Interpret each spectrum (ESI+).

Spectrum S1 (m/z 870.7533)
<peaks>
81.071 999 "C6H9+",
575.504 897 "C37H67O4+",
95.086 789 "C7H11+",
67.055 785 "C5H7+",
93.071 649 "C7H9+",
597.489 604 "C39H65O4+",
573.490 500 "C37H65O4+",
109.102 410 "C8H13+",
79.055 410 "C6H7+",
69.071 370 "C5H9+",
121.102 361 "C9H13+",
107.086 356 "C8H11+",
71.086 319 "C5H11+",
83.086 309 "C6H11+",
91.055 242 "C7H7+",
85.102 215 "C6H13+",
135.117 214 "C10H15+",
261.221 214 "C18H29O+",
243.212 208 "C18H27+",
576.508 208,
313.275 182 "C19H37O3+",
163.148 171 "C12H19+",
105.070 159 "C8H9+",
133.101 156 "C10H13+",
123.117 156 "C9H15+",
598.490 134,
119.086 132 "C9H11+",
131.086 132 "C10H11+"
</peaks>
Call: triacylglycerol; TG 52:5; C55H96O6; [M+NH4]+. Sum composition; the individual chains are not resolved. Elutes at 16.0 min.

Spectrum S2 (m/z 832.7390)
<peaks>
81.071 999 "C6H9+",
95.086 921 "C7H11+",
575.505 786 "C37H67O4+",
67.055 712 "C5H7+",
535.474 550 "C34H63O4+",
83.086 505 "C6H11+",
561.489 493 "C36H65O4+",
121.102 459 "C9H13+",
184.074 458,
71.086 456 "C5H11+",
109.102 454 "C8H13+",
559.472 448 "C36H63O4+",
93.071 440 "C7H9+",
537.490 433 "C34H65O4+",
69.071 417 "C5H9+",
79.055 352 "C6H7+",
135.117 351 "C10H15+",
97.102 314 "C7H13+",
85.102 277 "C6H13+",
107.086 270 "C8H11+",
573.488 254 "C37H65O4+",
123.117 238 "C9H15+",
576.506 223,
59.061 216,
547.475 211 "C35H63O4+",
313.275 187 "C19H37O3+",
111.081 181 "C7H11O+",
91.928 171
</peaks>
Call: Lipid: TG 49:3 (C52H94O6, [M+NH4]+). Sum composition; the individual chains are not resolved. Elutes at 16.1 min.

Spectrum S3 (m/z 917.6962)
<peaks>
917.701 999 "C57H98KO6+ (precursor)",
551.505 299 "C35H67O4+",
102.128 295,
643.508 260 "C39H72KO4+",
88.113 239,
81.071 224 "C6H9+",
95.086 222 "C7H11+",
644.512 142,
71.086 137 "C5H11+",
83.086 128 "C6H11+",
67.055 120 "C5H7+",
552.507 118,
109.102 111 "C8H13+",
85.102 101 "C6H13+",
69.071 93 "C5H9+",
575.507 77 "C37H67O4+",
97.102 69 "C7H13+",
645.520 68,
611.480 60 "C38H68KO3+",
123.117 53 "C9H15+",
612.487 51 "C38H69KO3+•",
184.075 47,
93.071 43 "C7H9+",
101.969 43,
121.102 42 "C9H13+",
89.116 40,
91.933 39,
549.491 37 "C35H65O4+"
</peaks>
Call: Best ion formula, uncertain: C57H98KO6+. Elutes at 16.0 min.

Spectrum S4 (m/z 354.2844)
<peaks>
103.076 999 "C5H11O2+",
59.050 199 "C3H7O+",
87.045 111 "C4H7O2+",
175.133 66 "C9H19O3+",
104.079 41
</peaks>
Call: Ion C17H40NO6+, likely [M+NH4]+ of C17H36O6; structure open. Likely class: Organooxygen compounds. Elutes at 16.1 min.
Ranked candidates for C17H36O6 [M+NH4]+: CCCCOCCOCCOCOCCOCCOCCCC (42%); other (58%)

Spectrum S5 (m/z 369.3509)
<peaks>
369.352 999 "C27H45+ (precursor)",
147.117 366 "C11H15+",
161.133 346 "C12H17+",
81.071 320 "C6H9+",
95.086 316 "C7H11+",
109.102 271 "C8H13+",
135.117 247 "C10H15+",
175.148 146 "C13H19+",
107.086 142 "C8H11+",
83.086 142 "C6H11+",
69.071 140 "C5H9+",
149.133 140 "C11H17+",
121.102 131 "C9H13+",
133.101 127 "C10H13+",
105.070 119 "C8H9+",
67.055 118 "C5H7+",
93.070 118 "C7H9+",
119.086 105 "C9H11+",
97.102 101 "C7H13+",
123.117 93 "C9H15+",
215.180 75 "C16H23+",
243.211 70 "C18H27+",
71.086 68 "C5H11+",
189.164 68 "C14H21+",
163.148 60 "C12H19+",
111.117 60 "C8H15+",
203.180 59 "C15H23+",
79.055 57 "C6H7+"
</peaks>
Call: Composition C27H45+; not identified further. Likely class: Steroids and steroid derivatives. Elutes at 16.1 min.

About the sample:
Organism: Homo sapiens
MS platform: Q-Exactive
Preparation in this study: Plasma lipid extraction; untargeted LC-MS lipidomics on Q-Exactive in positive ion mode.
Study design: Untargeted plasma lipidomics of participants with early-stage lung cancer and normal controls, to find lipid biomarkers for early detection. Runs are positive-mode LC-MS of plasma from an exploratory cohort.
Clinical group: early-stage lung cancer
Method: positive mode LC-MS, Q-Exactive
Material: plasma
Study: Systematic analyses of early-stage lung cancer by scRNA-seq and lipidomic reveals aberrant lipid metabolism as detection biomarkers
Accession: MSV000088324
